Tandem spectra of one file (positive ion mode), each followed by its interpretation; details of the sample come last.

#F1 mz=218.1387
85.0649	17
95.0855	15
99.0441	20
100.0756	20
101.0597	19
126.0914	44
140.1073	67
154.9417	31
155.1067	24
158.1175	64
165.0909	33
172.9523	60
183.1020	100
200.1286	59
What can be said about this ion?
Ion formula C10H20NO4+; adduct and structure open. Confidence 0.99. It comes off at 90 s.
Fragment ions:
- 85.0649 C5H9O+
- 95.0855 C7H11+
- 99.0441 C5H7O2+
- 100.0756 C5H10NO+
- 101.0597 C5H9O2+
- 126.0914 C7H12NO+ (loss of C3H8O3)
- 140.1073 C8H14NO+ (loss of C2H6O3)
- 155.1067 C9H15O2+ (loss of CH5NO2)
- 158.1175 C8H16NO2+ (loss of C2H4O2)
- 165.0909 C10H13O2+ (loss of 2 H2O + NH3)
- 183.1020 C10H15O3+ (loss of H2O + NH3)
- 200.1286 C10H18NO3+ (loss of H2O)

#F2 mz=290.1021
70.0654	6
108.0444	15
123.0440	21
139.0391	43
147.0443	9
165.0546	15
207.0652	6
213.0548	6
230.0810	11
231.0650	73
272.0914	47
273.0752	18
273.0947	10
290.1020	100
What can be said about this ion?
Ion formula C15H16NO5+; adduct and structure open. Confidence 0.99. It comes off at 107 s.
Fragment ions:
- 70.0654 C4H8N+
- 108.0444 C6H6NO+
- 123.0440 C7H7O2+
- 139.0391 C7H7O3+
- 147.0443 C9H7O2+
- 165.0546 C9H9O3+
- 207.0652 C11H11O4+ (loss of C4H5NO)
- 213.0548 C13H9O3+ (loss of C2H7NO2)
- 230.0810 C13H12NO3+ (loss of C2H4O2)
- 231.0650 C13H11O4+ (loss of C2H5NO)
- 272.0914 C15H14NO4+ (loss of H2O)
- 273.0752 C15H13O5+ (loss of NH3)
- 290.1020 C15H16NO5+ precursor

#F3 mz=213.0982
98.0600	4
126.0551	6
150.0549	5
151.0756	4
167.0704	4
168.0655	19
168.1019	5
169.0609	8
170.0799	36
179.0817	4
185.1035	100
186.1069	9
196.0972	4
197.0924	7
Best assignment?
Likely formula C8H12N4O3 ([M+H]+, ion C8H13N4O3+). Confidence 0.91. It comes off at 41 s.
Fragment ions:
- 126.0551 C6H8NO2+ (loss of C2H5N3O)
- 169.0609 C7H9N2O3+ (loss of CH4N2)
- 170.0799 C6H10N4O2+•
- 185.1035 C7H13N4O2+ (loss of CO)
Chance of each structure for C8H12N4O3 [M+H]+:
- CN(C=O)c1c(N)n(C)c(=O)n(C)c1=O 48%
- none of these 52%

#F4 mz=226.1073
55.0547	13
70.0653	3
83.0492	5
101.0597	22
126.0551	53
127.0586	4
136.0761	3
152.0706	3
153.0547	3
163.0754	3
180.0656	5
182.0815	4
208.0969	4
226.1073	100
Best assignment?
Likely formula C11H15NO4 ([M+H]+, ion C11H16NO4+). Confidence 0.89. It comes off at 54 s.
Fragment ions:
- 55.0547 C4H7+
- 70.0653 C4H8N+
- 83.0492 C5H7O+
- 101.0597 C5H9O2+
- 126.0551 C6H8NO2+
- 136.0761 C8H10NO+ (loss of C3H6O3)
- 152.0706 C8H10NO2+ (loss of C3H6O2)
- 153.0547 C8H9O3+ (loss of C3H7NO)
- 163.0754 C10H11O2+ (loss of CH5NO2)
- 180.0656 C9H10NO3+ (loss of C2H6O)
- 182.0815 C9H12NO3+ (loss of C2H4O)
- 208.0969 C11H14NO3+ (loss of H2O)
- 226.1073 C11H16NO4+ precursor
Chance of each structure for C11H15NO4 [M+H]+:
- 5-(3-hydroxy-2-methyl-4-oxo-1-pyridinyl)pentanoic acid, Cc1c(O)c(=O)ccn1CCCCC(=O)O 25%
- Cc1cc(O)cc(=O)n1CCCCC(=O)O (in silico) 4%
- none of these 71%

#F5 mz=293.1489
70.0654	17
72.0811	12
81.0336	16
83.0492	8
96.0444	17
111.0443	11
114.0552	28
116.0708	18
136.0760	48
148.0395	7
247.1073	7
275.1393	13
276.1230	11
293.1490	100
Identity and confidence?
Likely formula C15H20N2O4 ([M+H]+, ion C15H21N2O4+). Confidence 0.82. It comes off at 88 s.
Fragment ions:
- 70.0654 C4H8N+
- 72.0811 C4H10N+
- 81.0336 C5H5O+
- 83.0492 C5H7O+
- 96.0444 C5H6NO+
- 111.0443 C6H7O2+
- 114.0552 C5H8NO2+
- 116.0708 C5H10NO2+
- 136.0760 C8H10NO+
- 148.0395 C8H6NO2+
- 247.1073 C13H15N2O3+ (loss of C2H6O)
- 275.1393 C15H19N2O3+ (loss of H2O)
- 276.1230 C15H18NO4+ (loss of NH3)
- 293.1490 C15H21N2O4+ precursor

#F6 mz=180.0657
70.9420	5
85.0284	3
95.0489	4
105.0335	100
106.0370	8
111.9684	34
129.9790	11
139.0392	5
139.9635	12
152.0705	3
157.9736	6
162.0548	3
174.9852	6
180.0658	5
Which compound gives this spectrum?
Ion formula C9H10NO3+; adduct and structure open. Class: Benzene and substituted derivatives. Confidence 1.00. It comes off at 103 s.
Fragment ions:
- 105.0335 C7H5O+ (loss of C2H5NO2)
- 139.0392 C7H7O3+ (loss of C2H3N)
- 180.0658 C9H10NO3+ precursor

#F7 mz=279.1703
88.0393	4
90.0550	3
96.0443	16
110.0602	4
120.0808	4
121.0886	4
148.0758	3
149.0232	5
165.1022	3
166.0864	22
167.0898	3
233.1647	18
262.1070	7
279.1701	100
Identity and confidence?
Ion formula C15H23N2O3+; adduct and structure open. Class: Carboxylic acids and derivatives. Confidence 0.99. It comes off at 90 s.
Fragment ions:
- 88.0393 C3H6NO2+
- 90.0550 C3H8NO2+
- 96.0443 C5H6NO+
- 110.0602 C6H8NO+
- 120.0808 C8H10N+
- 121.0886 C8H11N+•
- 148.0758 C9H10NO+
- 149.0232 C8H5O3+
- 165.1022 C9H13N2O+
- 166.0864 C9H12NO2+
- 233.1647 C14H21N2O+ (loss of CH2O2)
- 279.1701 C15H23N2O3+ precursor

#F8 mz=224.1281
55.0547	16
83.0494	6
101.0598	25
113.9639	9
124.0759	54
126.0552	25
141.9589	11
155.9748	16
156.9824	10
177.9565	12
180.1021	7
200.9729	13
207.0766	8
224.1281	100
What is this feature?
Ion formula C12H18NO3+; adduct and structure open. Confidence 0.99. It comes off at 86 s.
Fragment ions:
- 55.0547 C4H7+
- 83.0494 C5H7O+
- 101.0598 C5H9O2+
- 124.0759 C7H10NO+
- 126.0552 C6H8NO2+ (loss of C6H10O)
- 180.1021 C10H14NO2+ (loss of C2H4O)
- 224.1281 C12H18NO3+ precursor

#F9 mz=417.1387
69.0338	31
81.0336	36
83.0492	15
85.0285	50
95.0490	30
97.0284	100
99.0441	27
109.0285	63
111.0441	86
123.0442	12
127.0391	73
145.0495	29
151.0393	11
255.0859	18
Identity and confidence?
Ion formula C18H25O11+; adduct and structure open. Confidence 0.99. It comes off at 49 s.
Fragment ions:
- 69.0338 C4H5O+
- 81.0336 C5H5O+
- 83.0492 C5H7O+
- 85.0285 C4H5O2+
- 95.0490 C6H7O+
- 97.0284 C5H5O2+
- 99.0441 C5H7O2+
- 109.0285 C6H5O2+
- 111.0441 C6H7O2+
- 123.0442 C7H7O2+
- 127.0391 C6H7O3+
- 145.0495 C6H9O4+
- 151.0393 C8H7O3+
- 255.0859 C12H15O6+

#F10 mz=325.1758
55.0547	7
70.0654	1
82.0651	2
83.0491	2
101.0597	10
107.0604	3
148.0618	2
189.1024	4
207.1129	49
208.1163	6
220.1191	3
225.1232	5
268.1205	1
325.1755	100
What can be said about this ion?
Ion formula probably C16H25N2O5+. This ion alone may not settle the call. Confidence 0.74. It comes off at 124 s.
Fragment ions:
- 55.0547 C4H7+
- 83.0491 C5H7O+
- 101.0597 C5H9O2+
- 107.0604 C6H7N2+
- 189.1024 C11H13N2O+
- 207.1129 C11H15N2O2+
- 225.1232 C11H17N2O3+
- 325.1755 C16H25N2O5+ precursor

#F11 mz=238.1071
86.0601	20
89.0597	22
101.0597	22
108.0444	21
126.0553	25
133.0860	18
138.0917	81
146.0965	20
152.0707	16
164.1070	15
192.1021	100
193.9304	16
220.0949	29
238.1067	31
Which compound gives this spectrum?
Likely formula C12H15NO4 ([M+H]+, ion C12H16NO4+). Confidence 0.95. It comes off at 92 s.
Fragment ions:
- 86.0601 C4H8NO+
- 89.0597 C4H9O2+
- 101.0597 C5H9O2+
- 108.0444 C6H6NO+
- 126.0553 C6H8NO2+
- 133.0860 C6H13O3+
- 138.0917 C8H12NO+
- 146.0965 C10H12N+ (loss of C2H4O4)
- 152.0707 C8H10NO2+ (loss of C4H6O2)
- 164.1070 C10H14NO+ (loss of C2H2O3)
- 192.1021 C11H14NO2+ (loss of CH2O2)
- 238.1067 C12H16NO4+ precursor
Chance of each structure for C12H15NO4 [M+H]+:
- CC1OC(=O)Cn2c(C=O)ccc2C(O)C1C 16%
- CC(C)=CC=C1C=C(C(=O)O)NC(C(=O)O)C1 5%
- CC(C(=O)O)N1C(=O)C2C3CCC(C3)C2C1=O 3%
- CC1OC(=O)C(n2c(C=O)ccc2CO)C1C 3%
- none of these 73%

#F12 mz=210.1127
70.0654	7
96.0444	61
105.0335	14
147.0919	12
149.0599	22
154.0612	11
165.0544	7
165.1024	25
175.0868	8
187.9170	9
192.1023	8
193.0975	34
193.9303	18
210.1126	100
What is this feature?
Ion formula C11H16NO3+; adduct and structure open. Confidence 0.93. It comes off at 89 s.
Fragment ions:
- 70.0654 C4H8N+
- 96.0444 C5H6NO+
- 105.0335 C7H5O+
- 149.0599 C9H9O2+ (loss of C2H7NO)
- 165.0544 C9H9O3+ (loss of C2H7N)
- 192.1023 C11H14NO2+ (loss of H2O)
- 210.1126 C11H16NO3+ precursor

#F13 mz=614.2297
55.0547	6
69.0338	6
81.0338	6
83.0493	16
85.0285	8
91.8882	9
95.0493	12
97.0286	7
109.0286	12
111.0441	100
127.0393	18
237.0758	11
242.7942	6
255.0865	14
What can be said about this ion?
Likely formula C24H36O17 ([M+NH4]+, ion C24H40NO17+). Confidence 0.97. It comes off at 71 s.
Fragment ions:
- 55.0547 C4H7+
- 69.0338 C4H5O+
- 81.0338 C5H5O+
- 83.0493 C5H7O+
- 85.0285 C4H5O2+
- 95.0493 C6H7O+
- 97.0286 C5H5O2+
- 109.0286 C6H5O2+
- 111.0441 C6H7O2+
- 127.0393 C6H7O3+
- 237.0758 C12H13O5+
- 255.0865 C12H15O6+

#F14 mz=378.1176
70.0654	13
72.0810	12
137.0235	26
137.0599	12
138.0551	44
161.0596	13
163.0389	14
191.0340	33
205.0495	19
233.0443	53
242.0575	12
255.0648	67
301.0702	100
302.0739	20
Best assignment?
Ion formula C18H20NO8+; adduct and structure open. Confidence 0.99. It comes off at 125 s.
Fragment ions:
- 137.0235 C7H5O3+
- 137.0599 C8H9O2+
- 161.0596 C10H9O2+
- 163.0389 C9H7O3+
- 191.0340 C10H7O4+
- 205.0495 C11H9O4+
- 233.0443 C12H9O5+
- 242.0575 C14H10O4+•
- 255.0648 C15H11O4+
- 301.0702 C16H13O6+ (loss of C2H7NO2)

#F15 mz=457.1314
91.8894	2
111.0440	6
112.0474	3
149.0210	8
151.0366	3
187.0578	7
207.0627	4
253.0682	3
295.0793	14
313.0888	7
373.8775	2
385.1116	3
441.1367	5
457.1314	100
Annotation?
Likely formula C18H26O12 ([M+Na]+, ion C18H26NaO12+). Confidence 0.96. It comes off at 80 s.
Fragment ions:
- 111.0440 C6H7O2+
- 149.0210 C6H6NaO3+
- 151.0366 C6H8NaO3+
- 187.0578 C6H12NaO5+
- 207.0627 C9H12NaO4+
- 253.0682 C10H14NaO6+
- 295.0793 C12H16NaO7+
- 313.0888 C12H18NaO8+
- 385.1116 C15H22NaO10+ (loss of C3H4O2)
- 457.1314 C18H26NaO12+ precursor

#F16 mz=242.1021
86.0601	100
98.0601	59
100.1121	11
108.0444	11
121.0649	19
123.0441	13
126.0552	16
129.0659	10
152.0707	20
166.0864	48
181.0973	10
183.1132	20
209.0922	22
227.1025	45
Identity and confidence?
Ion formula C11H16NO5+; adduct and structure open. Confidence 0.93. It comes off at 48 s.
Fragment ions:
- 86.0601 C4H8NO+
- 98.0601 C5H8NO+
- 108.0444 C6H6NO+
- 121.0649 C8H9O+
- 123.0441 C7H7O2+
- 126.0552 C6H8NO2+
- 152.0707 C8H10NO2+ (loss of C3H6O3)
- 166.0864 C9H12NO2+ (loss of C2H4O3)

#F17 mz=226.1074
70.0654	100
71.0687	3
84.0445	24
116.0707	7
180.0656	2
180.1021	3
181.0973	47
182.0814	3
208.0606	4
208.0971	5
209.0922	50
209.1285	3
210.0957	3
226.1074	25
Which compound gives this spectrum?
Ion formula C11H16NO4+; adduct and structure open. Class: Carboxylic acids and derivatives. Confidence 0.99. It comes off at 30 s.
Fragment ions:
- 70.0654 C4H8N+
- 84.0445 C4H6NO+
- 116.0707 C5H10NO2+
- 208.0971 C11H14NO3+ (loss of H2O)
- 226.1074 C11H16NO4+ precursor

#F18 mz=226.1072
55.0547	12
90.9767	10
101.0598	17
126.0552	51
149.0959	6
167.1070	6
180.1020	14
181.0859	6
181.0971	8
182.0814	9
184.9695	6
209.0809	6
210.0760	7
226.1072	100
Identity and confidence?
Likely formula C11H15NO4 ([M+H]+, ion C11H16NO4+). Confidence 0.96. It comes off at 83 s.
Fragment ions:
- 55.0547 C4H7+
- 101.0598 C5H9O2+
- 126.0552 C6H8NO2+
- 149.0959 C10H13O+ (loss of CH3NO3)
- 167.1070 C10H15O2+ (loss of CHNO2)
- 180.1020 C10H14NO2+ (loss of CH2O2)
- 181.0859 C10H13O3+ (loss of CH3NO)
- 182.0814 C9H12NO3+ (loss of C2H4O)
- 209.0809 C11H13O4+ (loss of NH3)
- 210.0760 C10H12NO4+ (loss of CH4)
- 226.1072 C11H16NO4+ precursor
Chance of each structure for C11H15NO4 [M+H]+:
- 5-(3-hydroxy-2-methyl-4-oxo-1-pyridinyl)pentanoic acid, Cc1c(O)c(=O)ccn1CCCCC(=O)O 21%
- Cc1cc(O)cc(=O)n1C(C(=O)O)C(C)C (in silico) 3%
- none of these 76%

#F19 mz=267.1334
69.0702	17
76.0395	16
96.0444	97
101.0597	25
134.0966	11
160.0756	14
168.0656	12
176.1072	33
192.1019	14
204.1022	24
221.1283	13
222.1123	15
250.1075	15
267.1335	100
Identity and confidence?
Likely formula C13H18N2O4 ([M+H]+, ion C13H19N2O4+). Confidence 0.80. It comes off at 91 s.
Fragment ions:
- 69.0702 C5H9+
- 76.0395 C2H6NO2+
- 96.0444 C5H6NO+
- 101.0597 C5H9O2+
- 134.0966 C9H12N+
- 160.0756 C10H10NO+
- 168.0656 C8H10NO3+ (loss of C5H9NO)
- 176.1072 C11H14NO+ (loss of C2H5NO3)
- 192.1019 C11H14NO2+ (loss of C2H5NO2)
- 204.1022 C12H14NO2+ (loss of CH5NO2)
- 221.1283 C12H17N2O2+ (loss of CH2O2)
- 222.1123 C12H16NO3+ (loss of CH3NO)
- 250.1075 C13H16NO4+ (loss of NH3)
- 267.1335 C13H19N2O4+ precursor

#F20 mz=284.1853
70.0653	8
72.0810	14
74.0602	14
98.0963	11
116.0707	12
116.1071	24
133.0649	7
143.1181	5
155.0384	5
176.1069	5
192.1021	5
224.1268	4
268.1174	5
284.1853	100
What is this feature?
Ion formula C15H26NO4+; adduct and structure open. Confidence 0.99. It comes off at 99 s.
Fragment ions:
- 70.0653 C4H8N+
- 72.0810 C4H10N+
- 74.0602 C3H8NO+
- 98.0963 C6H12N+
- 116.0707 C5H10NO2+
- 116.1071 C6H14NO+
- 133.0649 C9H9O+
- 284.1853 C15H26NO4+ precursor

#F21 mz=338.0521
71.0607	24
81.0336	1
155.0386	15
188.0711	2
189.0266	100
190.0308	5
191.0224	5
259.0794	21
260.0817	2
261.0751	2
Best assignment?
[M+H]+ of C8H15N7O2S3: famotidine, NC(N)=Nc1nc(CSCCC(N)=NS(N)(=O)=O)cs1. Class: Azoles. Confidence 0.95. It comes off at 49 s.
Fragment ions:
- 71.0607 C3H7N2+
- 155.0386 C5H7N4S+ from *Cc1csc(N=C(N)N)n1
- 189.0266 C5H9N4S2+ from *SCc1csc(N=C(N)N)n1
- 259.0794 C8H15N6S2+ from *N=C(N)CCSCc1csc(N=C(N)N)n1
Chance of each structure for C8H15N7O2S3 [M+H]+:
- famotidine, NC(N)=Nc1nc(CSCCC(N)=NS(N)(=O)=O)cs1 95%
- none of these 5%

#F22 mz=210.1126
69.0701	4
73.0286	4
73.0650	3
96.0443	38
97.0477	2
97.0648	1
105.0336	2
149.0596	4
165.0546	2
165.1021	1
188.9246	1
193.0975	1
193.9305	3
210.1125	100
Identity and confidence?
Ion formula probably C11H16NO3+. Confidence 0.58. It comes off at 100 s.
Fragment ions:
- 69.0701 C5H9+
- 73.0286 C3H5O2+
- 73.0650 C4H9O+
- 96.0443 C5H6NO+
- 105.0336 C7H5O+
- 149.0596 C9H9O2+ (loss of C2H7NO)
- 165.0546 C9H9O3+ (loss of C2H7N)
- 210.1125 C11H16NO3+ precursor

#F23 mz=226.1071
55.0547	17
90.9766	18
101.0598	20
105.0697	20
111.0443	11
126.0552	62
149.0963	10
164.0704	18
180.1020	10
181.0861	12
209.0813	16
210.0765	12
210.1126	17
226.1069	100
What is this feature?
Likely formula C11H15NO4 ([M+H]+, ion C11H16NO4+). Confidence 0.84. It comes off at 96 s.
Fragment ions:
- 55.0547 C4H7+
- 101.0598 C5H9O2+
- 105.0697 C8H9+
- 111.0443 C6H7O2+
- 126.0552 C6H8NO2+
- 149.0963 C10H13O+ (loss of CH3NO3)
- 164.0704 C9H10NO2+ (loss of C2H6O2)
- 180.1020 C10H14NO2+ (loss of CH2O2)
- 181.0861 C10H13O3+ (loss of CH3NO)
- 209.0813 C11H13O4+ (loss of NH3)
- 210.0765 C10H12NO4+ (loss of CH4)
- 226.1069 C11H16NO4+ precursor

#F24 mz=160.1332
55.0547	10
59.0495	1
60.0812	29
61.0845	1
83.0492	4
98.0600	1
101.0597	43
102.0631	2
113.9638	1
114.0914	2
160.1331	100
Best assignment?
Ion formula C8H18NO2+; adduct and structure open. Confidence 1.00. It comes off at 17 s.
Fragment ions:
- 55.0547 C4H7+
- 60.0812 C3H10N+
- 83.0492 C5H7O+ (loss of C3H11NO)
- 101.0597 C5H9O2+ (loss of C3H9N)
- 160.1331 C8H18NO2+ precursor

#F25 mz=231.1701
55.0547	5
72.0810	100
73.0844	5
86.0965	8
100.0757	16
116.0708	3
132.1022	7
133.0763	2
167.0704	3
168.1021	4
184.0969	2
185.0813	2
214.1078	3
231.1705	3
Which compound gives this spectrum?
Likely formula C11H22N2O3 ([M+H]+, ion C11H23N2O3+). Class: Carboxylic acids and derivatives. Confidence 0.95. It comes off at 68 s.
Fragment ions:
- 55.0547 C4H7+
- 72.0810 C4H10N+
- 86.0965 C5H12N+
- 100.0757 C5H10NO+
- 132.1022 C6H14NO2+ (loss of C5H9NO)
- 168.1021 C9H14NO2+ (loss of C2H9NO)
- 231.1705 C11H23N2O3+ precursor
Chance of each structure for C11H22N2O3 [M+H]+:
- Valylleucine, CC(C)CC(NC(=O)C(N)C(C)C)C(=O)O 8%
- ValylIsoleucine, CCC(C)C(NC(=O)C(N)C(C)C)C(=O)O 5%
- none of these 87%

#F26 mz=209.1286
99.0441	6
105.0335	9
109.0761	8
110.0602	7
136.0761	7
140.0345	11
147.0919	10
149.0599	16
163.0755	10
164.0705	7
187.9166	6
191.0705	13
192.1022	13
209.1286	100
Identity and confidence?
Ion formula C11H17N2O2+; adduct and structure open. Confidence 0.98. It comes off at 74 s.
Fragment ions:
- 99.0441 C5H7O2+
- 105.0335 C7H5O+
- 109.0761 C6H9N2+
- 110.0602 C6H8NO+ (loss of C5H9NO)
- 136.0761 C8H10NO+ (loss of C3H7NO)
- 147.0919 C9H11N2+ (loss of C2H6O2)
- 149.0599 C9H9O2+ (loss of C2H8N2)
- 163.0755 C10H11O2+ (loss of CH6N2)
- 164.0705 C9H10NO2+ (loss of C2H7N)
- 192.1022 C11H14NO2+ (loss of NH3)
- 209.1286 C11H17N2O2+ precursor

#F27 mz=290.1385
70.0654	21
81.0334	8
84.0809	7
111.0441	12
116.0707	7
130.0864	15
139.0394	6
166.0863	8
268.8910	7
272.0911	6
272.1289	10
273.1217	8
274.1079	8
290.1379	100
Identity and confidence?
Ion formula C16H20NO4+; adduct and structure open. Confidence 0.99. It comes off at 93 s.
Fragment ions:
- 70.0654 C4H8N+
- 81.0334 C5H5O+
- 84.0809 C5H10N+
- 111.0441 C6H7O2+
- 116.0707 C5H10NO2+
- 130.0864 C6H12NO2+
- 139.0394 C7H7O3+
- 166.0863 C9H12NO2+
- 272.1289 C16H18NO3+ (loss of H2O)
- 274.1079 C15H16NO4+ (loss of CH4)
- 290.1379 C16H20NO4+ precursor

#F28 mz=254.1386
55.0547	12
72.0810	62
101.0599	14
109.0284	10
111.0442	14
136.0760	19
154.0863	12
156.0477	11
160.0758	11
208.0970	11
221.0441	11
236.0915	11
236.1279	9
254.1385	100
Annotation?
Likely formula C13H19NO4 ([M+H]+, ion C13H20NO4+). Confidence 0.72. It comes off at 88 s.
Fragment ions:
- 55.0547 C4H7+
- 72.0810 C4H10N+
- 101.0599 C5H9O2+
- 109.0284 C6H5O2+
- 111.0442 C6H7O2+
- 136.0760 C8H10NO+
- 154.0863 C8H12NO2+
- 160.0758 C10H10NO+ (loss of C3H10O3)
- 208.0970 C11H14NO3+ (loss of C2H6O)
- 236.1279 C13H18NO3+ (loss of H2O)
- 254.1385 C13H20NO4+ precursor

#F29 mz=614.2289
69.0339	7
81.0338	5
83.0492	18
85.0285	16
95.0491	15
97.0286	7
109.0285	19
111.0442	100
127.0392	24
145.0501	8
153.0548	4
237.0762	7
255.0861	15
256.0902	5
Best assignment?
Ion formula C24H40NO17+; adduct and structure open. Confidence 1.00. It comes off at 55 s.
Fragment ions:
- 69.0339 C4H5O+
- 81.0338 C5H5O+
- 83.0492 C5H7O+
- 85.0285 C4H5O2+
- 95.0491 C6H7O+
- 97.0286 C5H5O2+
- 109.0285 C6H5O2+
- 111.0442 C6H7O2+
- 127.0392 C6H7O3+
- 145.0501 C6H9O4+
- 153.0548 C8H9O3+
- 237.0762 C12H13O5+
- 255.0861 C12H15O6+

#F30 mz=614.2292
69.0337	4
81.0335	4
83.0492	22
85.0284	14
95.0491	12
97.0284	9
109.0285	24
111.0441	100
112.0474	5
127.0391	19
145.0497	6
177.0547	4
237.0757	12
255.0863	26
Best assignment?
Ion formula C24H40NO17+; adduct and structure open. Confidence 1.00. It comes off at 44 s.
Fragment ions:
- 69.0337 C4H5O+
- 81.0335 C5H5O+
- 83.0492 C5H7O+
- 85.0284 C4H5O2+
- 95.0491 C6H7O+
- 97.0284 C5H5O2+
- 109.0285 C6H5O2+
- 111.0441 C6H7O2+
- 127.0391 C6H7O3+
- 145.0497 C6H9O4+
- 177.0547 C10H9O3+
- 237.0757 C12H13O5+
- 255.0863 C12H15O6+

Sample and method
Organism: Homo sapiens
Mass spectrometer: Q Exactive
Sample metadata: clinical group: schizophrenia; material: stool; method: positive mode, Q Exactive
Dataset: Schizophrenia and aging study
